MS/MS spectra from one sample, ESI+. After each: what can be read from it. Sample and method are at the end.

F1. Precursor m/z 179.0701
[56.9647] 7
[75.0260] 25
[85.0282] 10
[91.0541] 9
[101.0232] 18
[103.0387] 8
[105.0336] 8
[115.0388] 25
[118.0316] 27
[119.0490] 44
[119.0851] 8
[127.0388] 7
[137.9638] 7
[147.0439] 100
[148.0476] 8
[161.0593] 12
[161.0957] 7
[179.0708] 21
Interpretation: The ion is C10H11O3+. Retention 109 s.
Fragment ions: 179.0708: C10H11O3+ (precursor); 161.0593: C10H9O2+ (loss of H2O); 147.0439: C9H7O2+ (loss of CH4O); 127.0388: C6H7O3+ (loss of C4H4); 119.0490: C8H7O+ (loss of C2H4O2); 115.0388: C5H7O3+ (loss of C5H4); 105.0336: C7H5O+ (loss of C3H6O2); 103.0387: C4H7O3+ (loss of C6H4); 101.0232: C4H5O3+ (loss of C6H6); 91.0541: C7H7+ (loss of C3H4O3); 85.0282: C4H5O2+ (loss of C6H6O)

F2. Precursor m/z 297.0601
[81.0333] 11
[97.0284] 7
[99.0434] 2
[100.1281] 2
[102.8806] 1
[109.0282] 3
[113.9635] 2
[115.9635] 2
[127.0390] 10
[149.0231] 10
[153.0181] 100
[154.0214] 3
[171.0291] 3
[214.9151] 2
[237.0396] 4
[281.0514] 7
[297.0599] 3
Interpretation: Tentative composition C13H13O8+. Retention 112 s.
Fragment ions: 297.0599: C13H13O8+ (precursor); 153.0181: C7H5O4+; 149.0231: C8H5O3+; 127.0390: C6H7O3+; 97.0284: C5H5O2+; 81.0333: C5H5O+

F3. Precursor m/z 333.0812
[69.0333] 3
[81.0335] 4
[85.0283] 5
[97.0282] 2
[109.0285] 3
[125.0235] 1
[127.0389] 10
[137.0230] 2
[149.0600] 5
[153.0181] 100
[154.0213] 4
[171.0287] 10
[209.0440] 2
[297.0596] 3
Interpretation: The ion is C13H17O10+. Retention 125 s.
Fragment ions: 171.0287: C7H7O5+; 153.0181: C7H5O4+; 149.0600: C9H9O2+; 127.0389: C6H7O3+; 85.0283: C4H5O2+; 81.0335: C5H5O+

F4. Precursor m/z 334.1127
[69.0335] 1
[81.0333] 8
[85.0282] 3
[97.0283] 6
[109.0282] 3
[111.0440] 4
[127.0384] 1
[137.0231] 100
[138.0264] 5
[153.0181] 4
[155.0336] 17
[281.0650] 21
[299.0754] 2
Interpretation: The ion is C13H20NO9+. Retention 148 s.
Fragment ions: 281.0650: C13H13O7+ (loss of 2 H2O + NH3); 155.0336: C7H7O4+; 137.0231: C7H5O3+; 97.0283: C5H5O2+; 81.0333: C5H5O+

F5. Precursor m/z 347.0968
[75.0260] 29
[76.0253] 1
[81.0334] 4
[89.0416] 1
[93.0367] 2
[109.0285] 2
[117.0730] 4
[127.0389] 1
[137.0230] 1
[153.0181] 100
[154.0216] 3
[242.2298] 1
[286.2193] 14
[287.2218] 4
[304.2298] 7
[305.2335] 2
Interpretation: Ion C14H19O10+, likely [M+H]+ of C14H18O10; structure open. Class: Benzene and substituted derivatives. Retention 111 s.
Fragment ions: 153.0181: C7H5O4+; 81.0334: C5H5O+
Candidates for C14H18O10 [M+H]+, with the chance of each: methyl 6-O-galloyl-beta-d-glucopyranoside, COC1OC(COC(=O)c2cc(O)c(O)c(O)c2)C(O)C(O)C1O: 0.29; COC1OC(CO)C(O)C(OC(=O)c2cc(O)c(O)c(O)c2)C1O: 0.05; COC1OC(CO)C(O)C(O)C1OC(=O)c1cc(O)c(O)c(O)c1: 0.05; O=C(OCC1OC(CO)C(O)C(O)C1O)c1cc(O)c(O)c(O)c1: 0.04; other: 0.57

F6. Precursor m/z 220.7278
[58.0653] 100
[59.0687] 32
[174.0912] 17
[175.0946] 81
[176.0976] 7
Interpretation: Not annotated. Retention 162 s.

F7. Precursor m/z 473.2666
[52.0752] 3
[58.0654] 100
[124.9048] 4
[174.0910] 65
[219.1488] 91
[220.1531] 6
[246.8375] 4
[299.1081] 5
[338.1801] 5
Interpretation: Not annotated. Retention 160 s.

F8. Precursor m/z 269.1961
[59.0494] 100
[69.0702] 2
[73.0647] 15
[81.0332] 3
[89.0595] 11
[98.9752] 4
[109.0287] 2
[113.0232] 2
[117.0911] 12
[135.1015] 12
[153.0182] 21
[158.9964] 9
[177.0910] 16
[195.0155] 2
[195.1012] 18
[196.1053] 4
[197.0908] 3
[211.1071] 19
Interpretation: The ion is C12H29O6+. Class: Organooxygen compounds. Retention 117 s.
Fragment ions: 135.1015: C6H15O3+; 117.0911: C6H13O2+; 89.0595: C4H9O2+; 73.0647: C4H9O+; 59.0494: C3H7O+

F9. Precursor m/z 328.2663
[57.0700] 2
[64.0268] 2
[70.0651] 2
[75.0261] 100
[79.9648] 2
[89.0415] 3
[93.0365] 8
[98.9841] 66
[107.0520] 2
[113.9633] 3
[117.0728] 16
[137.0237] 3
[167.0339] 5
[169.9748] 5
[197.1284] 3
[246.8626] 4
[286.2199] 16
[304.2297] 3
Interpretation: No confident match or formula. Retention 157 s.

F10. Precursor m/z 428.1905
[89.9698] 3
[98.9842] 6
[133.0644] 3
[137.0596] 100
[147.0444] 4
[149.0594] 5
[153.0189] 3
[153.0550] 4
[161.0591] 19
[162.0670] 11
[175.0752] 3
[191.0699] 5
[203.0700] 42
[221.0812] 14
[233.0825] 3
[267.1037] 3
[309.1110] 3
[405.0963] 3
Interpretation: Ion C20H30NO9+, likely [M+NH4]+ of C20H26O9; structure open. Retention 152 s.
Fragment ions: 221.0812: C12H13O4+; 203.0700: C12H11O3+; 191.0699: C11H11O3+; 162.0670: C10H10O2+•; 161.0591: C10H9O2+; 153.0550: C8H9O3+; 149.0594: C9H9O2+; 137.0596: C8H9O2+
Candidates for C20H26O9 [M+NH4]+, with the chance of each: COc1cc(C(O)C(CO)Oc2ccc(C(O)C(O)CO)cc2OC)ccc1O: 0.49; other: 0.51

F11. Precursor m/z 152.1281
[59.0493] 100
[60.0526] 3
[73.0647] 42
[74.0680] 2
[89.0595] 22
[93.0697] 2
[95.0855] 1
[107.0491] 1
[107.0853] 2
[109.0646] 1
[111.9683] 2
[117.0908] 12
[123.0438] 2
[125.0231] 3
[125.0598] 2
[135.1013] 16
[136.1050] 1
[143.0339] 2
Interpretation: Ion C6H18NO3+, likely [M+NH4]+ of C6H14O3; structure open. Class: Organooxygen compounds. Retention 115 s.
Fragment ions: 135.1013: C6H15O3+ (loss of NH3); 117.0908: C6H13O2+ (loss of H2O + NH3); 89.0595: C4H9O2+ (loss of C2H9NO); 73.0647: C4H9O+ (loss of C2H9NO2); 59.0493: C3H7O+ (loss of C3H11NO2)

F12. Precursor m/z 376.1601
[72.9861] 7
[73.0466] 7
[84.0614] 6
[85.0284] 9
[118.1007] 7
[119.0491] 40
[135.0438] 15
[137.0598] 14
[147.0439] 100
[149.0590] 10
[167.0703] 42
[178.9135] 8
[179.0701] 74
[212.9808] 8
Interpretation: Ion C16H26NO9+, likely [M+NH4]+ of C16H22O9; structure open. Retention 130 s.
Fragment ions: 179.0701: C10H11O3+; 167.0703: C9H11O3+; 149.0590: C9H9O2+; 147.0439: C9H7O2+; 137.0598: C8H9O2+; 135.0438: C8H7O2+; 119.0491: C8H7O+; 85.0284: C4H5O2+
Candidates for C16H22O9 [M+NH4]+, with the chance of each: COc1cc(C2OC3OC(CO)C(O)C(O)C3OC2CO)ccc1O: 0.04; COc1cc(C2OC2CO)ccc1OC1OC(CO)C(O)C(O)C1O (in silico): 0.04; COc1cc(C2OC3C(OC2CO)OC(CO)C(O)C3O)ccc1O: 0.03; other: 0.89

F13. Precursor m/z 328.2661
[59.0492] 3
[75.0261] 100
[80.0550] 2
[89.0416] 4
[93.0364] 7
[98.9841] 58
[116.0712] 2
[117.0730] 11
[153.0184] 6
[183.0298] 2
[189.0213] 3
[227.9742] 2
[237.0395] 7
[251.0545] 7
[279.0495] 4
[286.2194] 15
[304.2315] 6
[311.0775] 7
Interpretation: No annotation. Retention 125 s.

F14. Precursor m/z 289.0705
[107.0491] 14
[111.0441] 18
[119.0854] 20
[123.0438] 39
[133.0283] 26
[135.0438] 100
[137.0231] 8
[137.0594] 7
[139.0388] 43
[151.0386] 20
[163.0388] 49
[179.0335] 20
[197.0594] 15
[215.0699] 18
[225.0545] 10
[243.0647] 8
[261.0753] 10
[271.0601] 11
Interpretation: Ion C15H13O6+, likely [M+H]+ of C15H12O6; structure open. Retention 138 s.
Fragment ions: 271.0601: C15H11O5+ (loss of H2O); 261.0753: C14H13O5+ (loss of CO); 243.0647: C14H11O4+ (loss of CH2O2); 225.0545: C14H9O3+ (loss of CH2O2 + H2O); 215.0699: C13H11O3+ (loss of C2H2O3); 197.0594: C13H9O2+ (loss of C2H4O4); 179.0335: C9H7O4+; 163.0388: C9H7O3+; 151.0386: C8H7O3+; 139.0388: C7H7O3+; 137.0594: C8H9O2+; 137.0231: C7H5O3+; 135.0438: C8H7O2+; 133.0283: C8H5O2+; 123.0438: C7H7O2+; 111.0441: C6H7O2+; 107.0491: C7H7O+
Candidates for C15H12O6 [M+H]+, with the chance of each: O=C1c2cc(O)c(O)cc2OCC1c1ccc(O)c(O)c1 (in silico): 0.06; O=C1c2ccc(O)cc2OCC1c1cc(O)c(O)c(O)c1: 0.05; O=C1c2cc(O)cc(O)c2OCC1c1ccc(O)c(O)c1: 0.03; other: 0.86

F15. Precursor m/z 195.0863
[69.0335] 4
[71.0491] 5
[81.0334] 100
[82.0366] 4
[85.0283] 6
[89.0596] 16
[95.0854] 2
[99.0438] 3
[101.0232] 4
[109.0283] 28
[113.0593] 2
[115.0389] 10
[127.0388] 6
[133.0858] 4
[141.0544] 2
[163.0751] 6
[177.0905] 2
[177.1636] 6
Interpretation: Ion C7H15O6+, likely [M+H]+ of C7H14O6; structure open. Class: Organooxygen compounds. Retention 108 s.
Fragment ions: 133.0858: C6H13O3+ (loss of CH2O3); 127.0388: C6H7O3+ (loss of CH8O3); 115.0389: C5H7O3+ (loss of C2H8O3); 109.0283: C6H5O2+ (loss of CH10O4); 101.0232: C4H5O3+ (loss of C3H10O3); 89.0596: C4H9O2+; 85.0283: C4H5O2+; 81.0334: C5H5O+; 71.0491: C4H7O+; 69.0335: C4H5O+
Candidates for C7H14O6 [M+H]+, with the chance of each: Quebrachitol, COC1C(O)C(O)C(O)C(O)C1O: 0.21; other: 0.79

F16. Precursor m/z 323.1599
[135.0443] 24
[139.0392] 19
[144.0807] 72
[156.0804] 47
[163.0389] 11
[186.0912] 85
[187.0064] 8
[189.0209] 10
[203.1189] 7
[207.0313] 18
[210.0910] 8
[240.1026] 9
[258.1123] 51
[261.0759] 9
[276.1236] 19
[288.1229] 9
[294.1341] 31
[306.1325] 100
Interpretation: Ion C16H23N2O5+, likely [M+H]+ of C16H22N2O5; structure open. Retention 127 s.
Fragment ions: 306.1325: C16H20NO5+ (loss of NH3); 294.1341: C15H20NO5+ (loss of CH3N); 288.1229: C16H18NO4+ (loss of H2O + NH3); 276.1236: C15H18NO4+ (loss of CH5NO); 258.1123: C15H16NO3+ (loss of CH7NO2); 240.1026: C15H14NO2+ (loss of CH9NO3); 210.0910: C14H12NO+; 186.0912: C12H12NO+; 163.0389: C9H7O3+; 156.0804: C11H10N+; 144.0807: C10H10N+; 139.0392: C7H7O3+; 135.0443: C8H7O2+
Candidates for C16H22N2O5 [M+H]+, with the chance of each: OCC(O)C(O)C(O)C(O)C1NCCc2c1[nH]c1ccccc21 (in silico): 0.06; NCCc1c(C2OC(CO)C(O)C(O)C2O)[nH]c2ccccc12 (in silico): 0.04; other: 0.90

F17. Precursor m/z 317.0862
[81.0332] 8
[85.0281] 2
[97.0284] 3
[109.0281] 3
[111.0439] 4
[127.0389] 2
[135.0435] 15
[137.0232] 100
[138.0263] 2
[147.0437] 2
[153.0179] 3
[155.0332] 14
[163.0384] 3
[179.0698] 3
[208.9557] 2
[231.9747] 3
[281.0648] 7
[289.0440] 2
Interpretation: Ion C13H17O9+, likely [M+H]+ of C13H16O9; structure open. Retention 147 s.
Fragment ions: 281.0648: C13H13O7+ (loss of 2 H2O); 155.0332: C7H7O4+; 137.0232: C7H5O3+; 135.0435: C8H7O2+; 111.0439: C6H7O2+; 81.0332: C5H5O+

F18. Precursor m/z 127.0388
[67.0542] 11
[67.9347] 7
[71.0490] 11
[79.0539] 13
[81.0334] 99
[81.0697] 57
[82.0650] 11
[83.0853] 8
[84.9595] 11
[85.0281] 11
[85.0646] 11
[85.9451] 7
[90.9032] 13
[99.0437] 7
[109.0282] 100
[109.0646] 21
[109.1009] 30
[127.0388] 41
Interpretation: The ion is C6H7O3+. May be an in-source fragment. Retention 140 s.
Fragment ions: 127.0388: C6H7O3+ (precursor); 109.0282: C6H5O2+ (loss of H2O); 99.0437: C5H7O2+ (loss of CO); 85.0281: C4H5O2+ (loss of C2H2O); 81.0334: C5H5O+ (loss of CH2O2); 71.0490: C4H7O+ (loss of C2O2)

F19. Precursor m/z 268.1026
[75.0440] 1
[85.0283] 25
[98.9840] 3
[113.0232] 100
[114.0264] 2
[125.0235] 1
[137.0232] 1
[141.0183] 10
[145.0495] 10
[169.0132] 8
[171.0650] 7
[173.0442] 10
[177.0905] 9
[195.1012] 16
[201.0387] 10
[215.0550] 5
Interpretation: Ion C9H18NO8+, likely [M+NH4]+ of C9H14O8; structure open. Retention 142 s.
Fragment ions: 215.0550: C9H11O6+ (loss of 2 H2O + NH3); 201.0387: C8H9O6+ (loss of CH9NO2); 173.0442: C7H9O5+ (loss of C2H9NO3); 171.0650: C8H11O4+ (loss of CH7NO4); 169.0132: C7H5O5+ (loss of C2H13NO3); 145.0495: C6H9O4+; 141.0183: C6H5O4+; 113.0232: C5H5O3+; 85.0283: C4H5O2+

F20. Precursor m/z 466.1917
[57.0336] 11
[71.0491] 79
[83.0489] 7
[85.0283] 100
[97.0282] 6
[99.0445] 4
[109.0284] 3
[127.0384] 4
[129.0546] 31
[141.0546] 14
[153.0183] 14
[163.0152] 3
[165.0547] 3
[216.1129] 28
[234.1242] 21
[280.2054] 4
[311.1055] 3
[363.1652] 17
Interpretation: Ion C19H32NO12+, likely [M+NH4]+ of C19H28O12; structure open. Class: Organooxygen compounds. Retention 114 s.
Fragment ions: 363.1652: C16H27O9+; 234.1242: C14H18O3+•; 153.0183: C7H5O4+; 141.0546: C7H9O3+; 129.0546: C6H9O3+; 97.0282: C5H5O2+; 85.0283: C4H5O2+; 83.0489: C5H7O+; 71.0491: C4H7O+; 57.0336: C3H5O+

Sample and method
Organisms in the study include: Aspergillaceae sp., Meruliaceae sp.
Instrument: Q Exactive Plus
Study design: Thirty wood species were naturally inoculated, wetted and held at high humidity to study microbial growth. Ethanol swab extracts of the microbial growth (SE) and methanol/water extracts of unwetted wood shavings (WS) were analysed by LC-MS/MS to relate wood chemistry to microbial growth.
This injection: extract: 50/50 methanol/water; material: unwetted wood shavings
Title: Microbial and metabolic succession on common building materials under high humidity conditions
Keywords: metabolomics, built environment, wood
